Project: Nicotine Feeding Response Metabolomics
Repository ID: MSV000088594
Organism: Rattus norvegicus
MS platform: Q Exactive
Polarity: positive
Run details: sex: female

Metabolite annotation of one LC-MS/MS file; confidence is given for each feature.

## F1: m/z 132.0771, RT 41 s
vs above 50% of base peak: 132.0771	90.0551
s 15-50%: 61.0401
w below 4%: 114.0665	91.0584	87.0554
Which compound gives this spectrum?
Composition C4H10N3O2+; not identified further. Likely class: Carboxylic acids and derivatives. Estimated probability 1.00.
Assigned peaks: 90.0551 = C3H8NO2+ loss of CH2N2 | 132.0771 = C4H10N3O2+ precursor

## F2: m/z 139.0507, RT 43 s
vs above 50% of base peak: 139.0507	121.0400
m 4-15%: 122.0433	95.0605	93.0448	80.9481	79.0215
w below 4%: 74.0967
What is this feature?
C6H6N2O2, seen as [M+H]+. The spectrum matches Urocanic acid, O=C(O)C=Cc1c[nH]cn1 (MSI level 2).
Assigned peaks: 93.0448 = C5H5N2+ loss of CH2O2 | 95.0605 = C5H7N2+ loss of CO2 | 121.0400 = C6H5N2O+ loss of H2O | 139.0507 = C6H7N2O2+ precursor

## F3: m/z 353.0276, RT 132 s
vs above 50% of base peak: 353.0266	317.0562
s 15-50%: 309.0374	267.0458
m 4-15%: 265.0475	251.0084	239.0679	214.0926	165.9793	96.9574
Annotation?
No annotation.

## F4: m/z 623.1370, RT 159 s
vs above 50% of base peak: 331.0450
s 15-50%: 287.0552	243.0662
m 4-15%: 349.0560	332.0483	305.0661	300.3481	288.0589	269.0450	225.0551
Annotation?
Not annotated.

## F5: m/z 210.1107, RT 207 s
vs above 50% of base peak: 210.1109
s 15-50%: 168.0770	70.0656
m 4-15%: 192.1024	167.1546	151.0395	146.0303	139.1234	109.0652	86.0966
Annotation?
Composition C9H17NNaO3+; not identified further. Another ion of the same compound would help confirm this. Estimated probability 0.94.
Assigned peaks: 70.0656 = C4H8N+ | 86.0966 = C5H12N+ | 109.0652 = C7H9O+ | 210.1109 = C9H17NNaO3+ precursor

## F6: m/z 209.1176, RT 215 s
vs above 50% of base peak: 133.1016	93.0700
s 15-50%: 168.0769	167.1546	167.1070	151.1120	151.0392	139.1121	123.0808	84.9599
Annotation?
Composition C12H17O3+; not identified further. Estimated probability 0.99.
Assigned peaks: 93.0700 = C7H9+ | 123.0808 = C8H11O+ loss of C4H6O2 | 133.1016 = C10H13+ loss of C2H4O3 | 139.1121 = C9H15O+ loss of C3H2O2 | 151.0392 = C8H7O3+ loss of C4H10 | 151.1120 = C10H15O+ loss of C2H2O2 | 167.1070 = C10H15O2+ loss of C2H2O

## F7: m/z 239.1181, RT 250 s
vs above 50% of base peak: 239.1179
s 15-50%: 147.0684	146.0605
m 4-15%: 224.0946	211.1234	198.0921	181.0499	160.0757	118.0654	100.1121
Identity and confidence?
C15H15N2O+; most likely C15H14N2O as [M+H]+. No structure assigned. Estimated probability 0.88.
Candidates for C15H14N2O [M+H]+, with the chance of each: 1-methyl-3-(pyridin-4-ylmethyl)-3H-indol-2-one, CN1C(=O)C(Cc2ccncc2)c2ccccc21 (0.10) | 1-methyl-3-(pyridin-3-ylmethyl)-3H-indol-2-one, CN1C(=O)C(Cc2cccnc2)c2ccccc21 (0.03) | none of these (0.87)
Assigned peaks: 118.0654 = C8H8N+ | 146.0605 = C9H8NO+ loss of C6H7N | 147.0684 = C9H9NO+• | 160.0757 = C10H10NO+ loss of C5H5N | 198.0921 = C13H12NO+ loss of C2H3N | 211.1234 = C14H15N2+ loss of CO | 224.0946 = C14H12N2O+• | 239.1179 = C15H15N2O+ precursor

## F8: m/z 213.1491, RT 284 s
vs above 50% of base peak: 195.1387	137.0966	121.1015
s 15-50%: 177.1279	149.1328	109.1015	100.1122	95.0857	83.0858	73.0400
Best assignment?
C12H21O3+; most likely C12H20O3 as [M+H]+. No structure assigned. Estimated probability 0.96.
Assigned peaks: 83.0858 = C6H11+ | 95.0857 = C7H11+ | 109.1015 = C8H13+ | 121.1015 = C9H13+ loss of C3H8O3 | 137.0966 = C9H13O+ loss of C3H8O2 | 149.1328 = C11H17+ loss of CH2O2 + H2O | 177.1279 = C12H17O+ loss of 2 H2O | 195.1387 = C12H19O2+ loss of H2O

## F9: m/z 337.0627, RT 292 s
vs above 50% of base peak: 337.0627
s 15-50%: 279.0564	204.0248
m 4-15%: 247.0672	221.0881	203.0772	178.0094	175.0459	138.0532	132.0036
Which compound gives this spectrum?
Unassigned.

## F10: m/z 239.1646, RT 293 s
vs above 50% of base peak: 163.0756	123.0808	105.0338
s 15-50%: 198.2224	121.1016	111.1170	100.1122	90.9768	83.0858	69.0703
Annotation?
Composition C14H23O3+; not identified further. Estimated probability 0.92.
Candidates for C14H22O3 [M+H]+, with the chance of each: geranyl acetoacetate, CC(=O)CC(=O)OCC=C(C)CCC=C(C)C (0.08) | C=CC1C2COC(C)(C)OC2CC(=O)C1(C)C (0.07) | 2-[(3S,4R)-4-methyl-2-oxo-3-(3-oxobutyl)cyclohexyl]propanal, CC(=O)CCC1C(=O)C(C(C)C=O)CCC1C (0.05) | none of these (0.80)
Assigned peaks: 69.0703 = C5H9+ | 83.0858 = C6H11+ | 105.0338 = C7H5O+ | 111.1170 = C8H15+ | 121.1016 = C9H13+ | 123.0808 = C8H11O+

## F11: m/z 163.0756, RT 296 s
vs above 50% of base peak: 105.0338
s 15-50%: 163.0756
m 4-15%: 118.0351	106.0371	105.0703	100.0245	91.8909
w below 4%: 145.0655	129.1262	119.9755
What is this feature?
Composition C10H11O2+; not identified further. Estimated probability 1.00.
Candidates for C10H10O2 [M+H]+, with the chance of each: Benzoylacetone, CC(=O)CC(=O)c1ccccc1 (0.24) | Allyl benzoate, C=CCOC(=O)c1ccccc1 (0.10) | none of these (0.66)
Assigned peaks: 105.0338 = C7H5O+ loss of C3H6O | 105.0703 = C8H9+ loss of C2H2O2 | 163.0756 = C10H11O2+ precursor

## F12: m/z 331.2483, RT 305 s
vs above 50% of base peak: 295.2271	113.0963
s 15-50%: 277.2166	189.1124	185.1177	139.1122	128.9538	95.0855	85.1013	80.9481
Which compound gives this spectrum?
C18H35O5+; most likely C18H34O5 as [M+H]+. No structure assigned. Estimated probability 0.94.
Assigned peaks: 85.1013 = C6H13+ | 95.0855 = C7H11+ | 113.0963 = C7H13O+ | 139.1122 = C9H15O+ | 185.1177 = C10H17O3+ | 189.1124 = C9H17O4+ | 277.2166 = C18H29O2+ loss of 3 H2O | 295.2271 = C18H31O3+ loss of 2 H2O
